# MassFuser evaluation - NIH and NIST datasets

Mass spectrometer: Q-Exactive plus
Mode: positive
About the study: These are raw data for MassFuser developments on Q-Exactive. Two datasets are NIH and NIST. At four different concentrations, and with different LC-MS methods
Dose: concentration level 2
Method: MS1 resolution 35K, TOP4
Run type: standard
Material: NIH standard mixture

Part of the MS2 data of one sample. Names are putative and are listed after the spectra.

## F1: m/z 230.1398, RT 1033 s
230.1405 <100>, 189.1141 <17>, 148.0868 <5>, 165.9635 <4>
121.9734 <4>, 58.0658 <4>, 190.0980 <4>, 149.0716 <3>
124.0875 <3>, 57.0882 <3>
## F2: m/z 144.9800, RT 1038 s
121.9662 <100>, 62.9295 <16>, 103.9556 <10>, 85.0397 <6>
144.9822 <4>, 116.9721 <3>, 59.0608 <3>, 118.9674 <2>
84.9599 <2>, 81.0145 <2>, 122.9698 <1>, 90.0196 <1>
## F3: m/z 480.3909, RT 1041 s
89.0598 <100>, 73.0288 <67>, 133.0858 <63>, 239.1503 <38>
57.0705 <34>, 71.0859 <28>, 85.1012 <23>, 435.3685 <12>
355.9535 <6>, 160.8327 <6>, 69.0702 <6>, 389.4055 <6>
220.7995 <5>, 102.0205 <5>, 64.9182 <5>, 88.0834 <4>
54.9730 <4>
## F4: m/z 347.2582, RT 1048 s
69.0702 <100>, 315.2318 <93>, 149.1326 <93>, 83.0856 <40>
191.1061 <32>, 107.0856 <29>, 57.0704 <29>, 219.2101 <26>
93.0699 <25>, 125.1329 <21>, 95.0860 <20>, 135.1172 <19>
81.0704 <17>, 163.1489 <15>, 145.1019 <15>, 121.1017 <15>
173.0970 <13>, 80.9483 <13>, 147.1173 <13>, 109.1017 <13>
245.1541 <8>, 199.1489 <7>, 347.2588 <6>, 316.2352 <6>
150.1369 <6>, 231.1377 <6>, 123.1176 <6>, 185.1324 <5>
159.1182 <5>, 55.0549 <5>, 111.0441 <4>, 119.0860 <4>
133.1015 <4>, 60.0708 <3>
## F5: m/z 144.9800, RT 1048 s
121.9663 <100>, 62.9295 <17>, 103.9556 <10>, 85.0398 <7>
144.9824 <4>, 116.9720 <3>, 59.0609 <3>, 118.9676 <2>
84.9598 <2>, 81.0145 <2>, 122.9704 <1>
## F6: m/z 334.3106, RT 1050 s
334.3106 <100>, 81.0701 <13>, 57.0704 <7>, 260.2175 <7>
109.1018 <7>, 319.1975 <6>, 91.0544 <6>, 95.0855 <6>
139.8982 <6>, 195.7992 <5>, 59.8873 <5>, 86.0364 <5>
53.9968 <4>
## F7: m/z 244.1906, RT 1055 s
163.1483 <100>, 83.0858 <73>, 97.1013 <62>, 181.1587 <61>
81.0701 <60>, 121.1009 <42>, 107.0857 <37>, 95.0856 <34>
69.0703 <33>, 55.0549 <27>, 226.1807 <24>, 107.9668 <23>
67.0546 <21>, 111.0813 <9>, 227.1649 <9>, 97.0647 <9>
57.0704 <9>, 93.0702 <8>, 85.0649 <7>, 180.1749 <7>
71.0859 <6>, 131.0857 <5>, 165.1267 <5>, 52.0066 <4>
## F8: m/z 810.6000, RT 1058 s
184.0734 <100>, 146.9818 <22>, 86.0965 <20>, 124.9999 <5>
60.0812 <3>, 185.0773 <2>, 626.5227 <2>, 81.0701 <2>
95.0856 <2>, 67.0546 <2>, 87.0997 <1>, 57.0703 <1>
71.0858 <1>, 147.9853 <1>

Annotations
F1 (230.1398): Composition C12H16N5+; not identified further.
Peak formulas, by exact mass: 230.1405 precursor; 189.1141 C10H13N4+ (C2H3N lost); 148.0868 C8H10N3+ (C4H6N2 lost); 124.0875 C6H10N3+ (C6H6N2 lost); 58.0658 C3H8N+ (C9H8N4 lost)
F2 (144.9800): No confident match or formula.
F3 (480.3909): Ion C25H54NO7+, likely [M+NH4]+ of C25H50O7; structure open. Class: Carboxylic acids and derivatives.
Peak formulas, by exact mass: 435.3685 C24H51O6+ (CH3NO lost); 85.1012 C6H13+; 73.0288 C3H5O2+; 71.0859 C5H11+; 69.0702 C5H9+; 57.0705 C4H9+
Structure candidates for C25H50O7 [M+NH4]+, most likely first: CCCCCCCCCCCCCCOCCOCCOCCOCCOCCOC=O (in silico), p=11%; CCCCCCCCCCCCCOCCOCCOCCOCCOCCOC(C)=O, p=5%; other, p=84%
F4 (347.2582): Composition C22H35O3+; not identified further.
Peak formulas, by exact mass: 347.2588 precursor; 315.2318 C21H31O2+ (CH4O lost); 245.1541 C16H21O2+ (C6H14O lost); 231.1377 C15H19O2+ (C7H16O lost); 219.2101 C16H27+ (C6H8O3 lost); 199.1489 C15H19+ (C7H16O3 lost); 191.1061 C12H15O2+ (C10H20O lost); 185.1324 C14H17+ (C8H18O3 lost); 173.0970 C12H13O+ (C10H22O2 lost); 163.1489 C12H19+ (C10H16O3 lost); 149.1326 C11H17+ (C11H18O3 lost); 147.1173 C11H15+; 145.1019 C11H13+; 135.1172 C10H15+; 125.1329 C9H17+; 123.1176 C9H15+; 121.1017 C9H13+; 111.0441 C6H7O2+; 109.1017 C8H13+; 107.0856 C8H11+; 95.0860 C7H11+; 93.0699 C7H9+; 83.0856 C6H11+; 81.0704 C6H9+; 69.0702 C5H9+; 57.0704 C4H9+; 55.0549 C4H7+
F5 (144.9800): No confident match or formula.
F6 (334.3106): Composition C22H40NO+; not identified further. Estimated probability 0.97.
Peak formulas, by exact mass: 334.3106 precursor; 109.1018 C8H13+; 95.0855 C7H11+; 91.0544 C7H7+; 81.0701 C6H9+; 57.0704 C4H9+; 53.9968 C2NO+
F7 (244.1906): Composition C13H26NO3+; not identified further.
Peak formulas, by exact mass: 227.1649 C13H23O3+ (NH3 lost); 226.1807 C13H24NO2+ (H2O lost); 181.1587 C12H21O+ (CH5NO2 lost); 180.1749 C12H22N+ (CH2O2 + H2O lost); 165.1267 C11H17O+ (C2H9NO2 lost); 163.1483 C12H19+ (CH7NO3 lost); 131.0857 C10H11+ (C3H15NO3 lost); 121.1009 C9H13+ (C4H13NO3 lost); 111.0813 C7H11O+ (C6H15NO2 lost); 107.0857 C8H11+ (C5H15NO3 lost); 97.1013 C7H13+ (C6H13NO3 lost); 97.0647 C6H9O+ (C7H17NO2 lost); 95.0856 C7H11+ (C6H15NO3 lost); 93.0702 C7H9+ (C6H17NO3 lost); 85.0649 C5H9O+ (C8H17NO2 lost); 83.0858 C6H11+ (C7H15NO3 lost); 81.0701 C6H9+ (C7H17NO3 lost); 71.0859 C5H11+ (C8H15NO3 lost); 69.0703 C5H9+ (C8H17NO3 lost); 67.0546 C5H7+ (C8H19NO3 lost); 57.0704 C4H9+ (C9H17NO3 lost); 55.0549 C4H7+ (C9H19NO3 lost)
F8 (810.6000): Ion C46H85NO8P+, likely [M+H]+ of C46H84NO8P; structure open. Class: Glycerophospholipids.
Peak formulas, by exact mass: 184.0734 C5H15NO4P+; 124.9999 C2H6O4P+; 86.0965 C5H12N+
